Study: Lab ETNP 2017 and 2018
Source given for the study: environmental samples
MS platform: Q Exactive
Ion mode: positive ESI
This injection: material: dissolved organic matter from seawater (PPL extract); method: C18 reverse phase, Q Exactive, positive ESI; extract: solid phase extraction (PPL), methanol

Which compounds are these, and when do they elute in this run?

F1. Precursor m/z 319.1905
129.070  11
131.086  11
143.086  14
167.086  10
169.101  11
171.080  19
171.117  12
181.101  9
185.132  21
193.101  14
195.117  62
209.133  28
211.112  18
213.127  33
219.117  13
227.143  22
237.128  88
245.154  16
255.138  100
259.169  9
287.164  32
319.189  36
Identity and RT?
The ion is C19H27O4+. Elutes at 9.2 min.
Fragment ions: 129.070 C10H9+ | 131.086 C10H11+ | 143.086 C11H11+ | 167.086 C13H11+ | 169.101 C13H13+ | 171.080 C12H11O+ | 171.117 C13H15+ | 185.132 C14H17+ | 209.133 C16H17+ | 213.127 C15H17O+ | 219.117 C17H15+ | 227.143 C16H19O+ (loss of C3H8O3) | 237.128 C17H17O+ (loss of C2H10O3) | 245.154 C16H21O2+ (loss of C3H6O2) | 255.138 C17H19O2+ (loss of C2H8O2) | 259.169 C17H23O2+ (loss of C2H4O2) | 287.164 C18H23O3+ (loss of CH4O) | 319.189 precursor

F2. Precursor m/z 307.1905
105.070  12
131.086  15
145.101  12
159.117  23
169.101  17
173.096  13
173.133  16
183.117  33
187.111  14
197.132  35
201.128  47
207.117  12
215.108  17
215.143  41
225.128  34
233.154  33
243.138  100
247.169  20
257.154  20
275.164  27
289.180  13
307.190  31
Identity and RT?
The ion is C18H27O4+. Elutes at 9.3 min.
Fragment ions: 105.070 C8H9+ | 131.086 C10H11+ | 145.101 C11H13+ | 159.117 C12H15+ | 173.096 C12H13O+ | 173.133 C13H17+ | 187.111 C13H15O+ | 197.132 C15H17+ | 201.128 C14H17O+ | 207.117 C16H15+ | 215.143 C15H19O+ (loss of C3H8O3) | 225.128 C16H17O+ (loss of C2H10O3) | 233.154 C15H21O2+ (loss of C3H6O2) | 243.138 C16H19O2+ (loss of C2H8O2) | 247.169 C16H23O2+ (loss of C2H4O2) | 257.154 C17H21O2+ (loss of CH6O2) | 275.164 C17H23O3+ (loss of CH4O) | 289.180 C18H25O3+ (loss of H2O) | 307.190 precursor

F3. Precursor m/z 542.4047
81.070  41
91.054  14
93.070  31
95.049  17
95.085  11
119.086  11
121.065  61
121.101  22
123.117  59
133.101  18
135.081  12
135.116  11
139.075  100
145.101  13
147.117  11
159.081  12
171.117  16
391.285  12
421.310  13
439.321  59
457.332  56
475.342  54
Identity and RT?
Likely formula C30H52O7 ([M+NH4]+, ion C30H56NO7+). Elutes at 9.2 min.
Fragment ions: 81.070 C6H9+ | 91.054 C7H7+ | 93.070 C7H9+ | 95.049 C6H7O+ | 95.085 C7H11+ | 119.086 C9H11+ | 121.065 C8H9O+ | 121.101 C9H13+ | 123.117 C9H15+ | 133.101 C10H13+ | 135.081 C9H11O+ | 135.116 C10H15+ | 139.075 C8H11O2+ | 145.101 C11H13+ | 147.117 C11H15+ | 159.081 C11H11O+ | 171.117 C13H15+ | 439.321 C29H43O3+ | 457.332 C29H45O4+ (loss of CH11NO3) | 475.342 C29H47O5+ (loss of CH9NO2)

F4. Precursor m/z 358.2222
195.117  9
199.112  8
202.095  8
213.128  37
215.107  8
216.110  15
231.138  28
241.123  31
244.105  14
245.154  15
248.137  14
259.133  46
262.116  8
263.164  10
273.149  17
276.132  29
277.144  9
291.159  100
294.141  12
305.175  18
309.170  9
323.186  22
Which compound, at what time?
Likely formula C18H28O6 ([M+NH4]+, ion C18H32NO6+). Elutes at 8.6 min.
Fragment ions: 195.117 C15H15+ | 213.128 C15H17O+ | 231.138 C15H19O2+ | 241.123 C16H17O2+ | 245.154 C16H21O2+ | 259.133 C16H19O3+ (loss of C2H13NO3) | 263.164 C16H23O3+ (loss of C2H9NO3) | 273.149 C17H21O3+ (loss of CH11NO3) | 277.144 C16H21O4+ (loss of C2H11NO2) | 291.159 C17H23O4+ (loss of CH9NO2) | 305.175 C18H25O4+ (loss of 2 H2O + NH3) | 309.170 C17H25O5+ (loss of CH7NO) | 323.186 C18H27O5+ (loss of H2O + NH3)

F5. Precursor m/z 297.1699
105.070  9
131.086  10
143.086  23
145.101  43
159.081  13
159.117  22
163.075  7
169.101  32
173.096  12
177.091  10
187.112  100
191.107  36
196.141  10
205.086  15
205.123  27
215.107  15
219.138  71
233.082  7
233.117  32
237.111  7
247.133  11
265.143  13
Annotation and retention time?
Likely formula C16H24O5 ([M+H]+, ion C16H25O5+). Elutes at 8.5 min.
Fragment ions: 105.070 C8H9+ | 131.086 C10H11+ | 143.086 C11H11+ | 145.101 C11H13+ | 159.081 C11H11O+ | 159.117 C12H15+ | 163.075 C10H11O2+ | 169.101 C13H13+ | 177.091 C11H13O2+ | 187.112 C13H15O+ | 191.107 C12H15O2+ | 205.123 C13H17O2+ (loss of C3H8O3) | 215.107 C14H15O2+ (loss of C2H10O3) | 219.138 C14H19O2+ (loss of C2H6O3) | 233.117 C14H17O3+ (loss of C2H8O2) | 247.133 C15H19O3+ (loss of CH6O2) | 265.143 C15H21O4+ (loss of CH4O)

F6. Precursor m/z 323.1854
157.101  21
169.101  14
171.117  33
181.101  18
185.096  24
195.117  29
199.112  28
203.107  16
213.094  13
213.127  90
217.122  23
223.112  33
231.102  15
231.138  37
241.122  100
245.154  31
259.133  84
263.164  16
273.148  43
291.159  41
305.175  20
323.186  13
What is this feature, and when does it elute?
The ion is C18H27O5+. Elutes at 8.7 min.
Fragment ions: 157.101 C12H13+ | 169.101 C13H13+ | 171.117 C13H15+ | 195.117 C15H15+ | 203.107 C13H15O2+ | 213.127 C15H17O+ | 217.122 C14H17O2+ | 223.112 C16H15O+ | 231.138 C15H19O2+ (loss of C3H8O3) | 241.122 C16H17O2+ (loss of C2H10O3) | 245.154 C16H21O2+ (loss of C2H6O3) | 259.133 C16H19O3+ (loss of C2H8O2) | 263.164 C16H23O3+ (loss of C2H4O2) | 273.148 C17H21O3+ (loss of CH6O2) | 291.159 C17H23O4+ (loss of CH4O) | 305.175 C18H25O4+ (loss of H2O) | 323.186 precursor

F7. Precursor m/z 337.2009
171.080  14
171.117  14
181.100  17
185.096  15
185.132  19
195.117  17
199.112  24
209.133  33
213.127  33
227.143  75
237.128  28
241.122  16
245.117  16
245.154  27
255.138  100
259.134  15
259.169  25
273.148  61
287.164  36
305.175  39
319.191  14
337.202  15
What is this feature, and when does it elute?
Likely formula C19H28O5 ([M+H]+, ion C19H29O5+). Elutes at 9.3 min.
Fragment ions: 171.080 C12H11O+ | 171.117 C13H15+ | 181.100 C14H13+ | 185.096 C13H13O+ | 185.132 C14H17+ | 209.133 C16H17+ | 227.143 C16H19O+ | 237.128 C17H17O+ | 241.122 C16H17O2+ (loss of C3H12O3) | 245.154 C16H21O2+ (loss of C3H8O3) | 255.138 C17H19O2+ (loss of C2H10O3) | 259.169 C17H23O2+ (loss of C2H6O3) | 273.148 C17H21O3+ (loss of C2H8O2) | 287.164 C18H23O3+ (loss of CH6O2) | 305.175 C18H25O4+ (loss of CH4O) | 319.191 C19H27O4+ (loss of H2O) | 337.202 precursor

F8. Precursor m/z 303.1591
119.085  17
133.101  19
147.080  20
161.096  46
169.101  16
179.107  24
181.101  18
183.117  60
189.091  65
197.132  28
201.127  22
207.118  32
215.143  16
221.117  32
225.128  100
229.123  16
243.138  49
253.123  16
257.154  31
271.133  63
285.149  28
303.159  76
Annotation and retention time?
The ion is C18H23O4+. Elutes at 9.3 min.
Fragment ions: 119.085 C9H11+ | 133.101 C10H13+ | 147.080 C10H11O+ | 161.096 C11H13O+ | 169.101 C13H13+ | 179.107 C11H15O2+ | 181.101 C14H13+ | 183.117 C14H15+ | 189.091 C12H13O2+ | 197.132 C15H17+ | 201.127 C14H17O+ | 215.143 C15H19O+ (loss of C3H4O3) | 221.117 C13H17O3+ (loss of C5H6O) | 225.128 C16H17O+ (loss of C2H6O3) | 229.123 C15H17O2+ (loss of C3H6O2) | 243.138 C16H19O2+ (loss of C2H4O2) | 253.123 C17H17O2+ (loss of CH6O2) | 257.154 C17H21O2+ (loss of CH2O2) | 271.133 C17H19O3+ (loss of CH4O) | 285.149 C18H21O3+ (loss of H2O) | 303.159 precursor

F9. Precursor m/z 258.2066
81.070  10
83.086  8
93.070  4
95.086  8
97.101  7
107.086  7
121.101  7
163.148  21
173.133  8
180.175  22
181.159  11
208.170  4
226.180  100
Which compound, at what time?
The ion is C14H28NO3+. Likely class: Fatty Acyls. Elutes at 9.2 min.
Fragment ions: 81.070 C6H9+ | 83.086 C6H11+ | 93.070 C7H9+ | 95.086 C7H11+ | 97.101 C7H13+ | 107.086 C8H11+ | 121.101 C9H13+ | 163.148 C12H19+ (loss of C2H9NO3) | 173.133 C13H17+ (loss of CH11NO3) | 180.175 C12H22N+ (loss of C2H6O3) | 181.159 C12H21O+ (loss of C2H7NO2) | 208.170 C13H22NO+ (loss of CH6O2) | 226.180 C13H24NO2+ (loss of CH4O)

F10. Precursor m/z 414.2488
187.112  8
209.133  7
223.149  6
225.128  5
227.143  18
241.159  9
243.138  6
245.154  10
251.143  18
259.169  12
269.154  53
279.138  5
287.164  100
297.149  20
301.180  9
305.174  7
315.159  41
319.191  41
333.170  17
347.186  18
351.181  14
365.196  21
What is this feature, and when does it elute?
Likely formula C21H32O7 ([M+NH4]+, ion C21H36NO7+). Elutes at 8.4 min.
Fragment ions: 187.112 C13H15O+ | 209.133 C16H17+ | 223.149 C17H19+ | 225.128 C16H17O+ | 227.143 C16H19O+ | 251.143 C18H19O+ | 269.154 C18H21O2+ | 287.164 C18H23O3+ | 297.149 C19H21O3+ | 301.180 C19H25O3+ | 305.174 C18H25O4+ | 315.159 C19H23O4+ (loss of C2H13NO3) | 319.191 C19H27O4+ (loss of C2H9NO3) | 333.170 C19H25O5+ (loss of C2H11NO2) | 347.186 C20H27O5+ (loss of CH9NO2) | 351.181 C19H27O6+ (loss of C2H9NO) | 365.196 C20H29O6+ (loss of CH7NO)

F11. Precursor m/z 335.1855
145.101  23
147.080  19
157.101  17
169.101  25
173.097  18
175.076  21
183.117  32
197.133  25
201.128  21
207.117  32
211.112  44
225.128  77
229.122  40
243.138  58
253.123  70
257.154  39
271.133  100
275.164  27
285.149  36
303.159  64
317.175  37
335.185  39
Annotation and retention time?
The ion is C19H27O5+. Elutes at 8.8 min.
Fragment ions: 145.101 C11H13+ | 147.080 C10H11O+ | 157.101 C12H13+ | 169.101 C13H13+ | 173.097 C12H13O+ | 175.076 C11H11O2+ | 183.117 C14H15+ | 197.133 C15H17+ | 201.128 C14H17O+ | 207.117 C16H15+ | 225.128 C16H17O+ | 229.122 C15H17O2+ | 243.138 C16H19O2+ (loss of C3H8O3) | 253.123 C17H17O2+ (loss of C2H10O3) | 257.154 C17H21O2+ (loss of C2H6O3) | 271.133 C17H19O3+ (loss of C2H8O2) | 275.164 C17H23O3+ (loss of C2H4O2) | 285.149 C18H21O3+ (loss of CH6O2) | 303.159 C18H23O4+ (loss of CH4O) | 317.175 C19H25O4+ (loss of H2O) | 335.185 precursor

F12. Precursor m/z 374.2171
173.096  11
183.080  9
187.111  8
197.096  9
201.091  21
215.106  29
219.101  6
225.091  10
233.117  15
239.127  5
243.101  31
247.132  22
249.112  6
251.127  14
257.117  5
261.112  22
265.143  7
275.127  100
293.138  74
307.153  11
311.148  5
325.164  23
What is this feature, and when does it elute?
Likely formula C18H28O7 ([M+NH4]+, ion C18H32NO7+). Elutes at 8.3 min.
Fragment ions: 173.096 C12H13O+ | 183.080 C13H11O+ | 187.111 C13H15O+ | 197.096 C14H13O+ | 201.091 C13H13O2+ | 239.127 C13H19O4+ | 243.101 C15H15O3+ | 247.132 C15H19O3+ | 257.117 C16H17O3+ | 261.112 C15H17O4+ | 265.143 C15H21O4+ | 275.127 C16H19O4+ (loss of C2H13NO3) | 293.138 C16H21O5+ (loss of C2H11NO2) | 307.153 C17H23O5+ (loss of CH9NO2) | 311.148 C16H23O6+ (loss of C2H9NO) | 325.164 C17H25O6+ (loss of CH7NO)

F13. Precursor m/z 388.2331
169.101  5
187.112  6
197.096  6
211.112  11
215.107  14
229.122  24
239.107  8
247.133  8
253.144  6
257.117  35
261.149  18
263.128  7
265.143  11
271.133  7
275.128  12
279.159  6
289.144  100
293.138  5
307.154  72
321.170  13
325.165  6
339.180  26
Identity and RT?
Likely formula C19H30O7 ([M+NH4]+, ion C19H34NO7+). Elutes at 9.0 min.
Fragment ions: 169.101 C13H13+ | 187.112 C13H15O+ | 197.096 C14H13O+ | 211.112 C15H15O+ | 253.144 C14H21O4+ | 257.117 C16H17O3+ | 261.149 C16H21O3+ | 271.133 C17H19O3+ | 275.128 C16H19O4+ | 279.159 C16H23O4+ | 289.144 C17H21O4+ (loss of C2H13NO3) | 293.138 C16H21O5+ (loss of C3H13NO2) | 307.154 C17H23O5+ (loss of C2H11NO2) | 321.170 C18H25O5+ (loss of CH9NO2) | 325.165 C17H25O6+ (loss of C2H9NO) | 339.180 C18H27O6+ (loss of CH7NO)
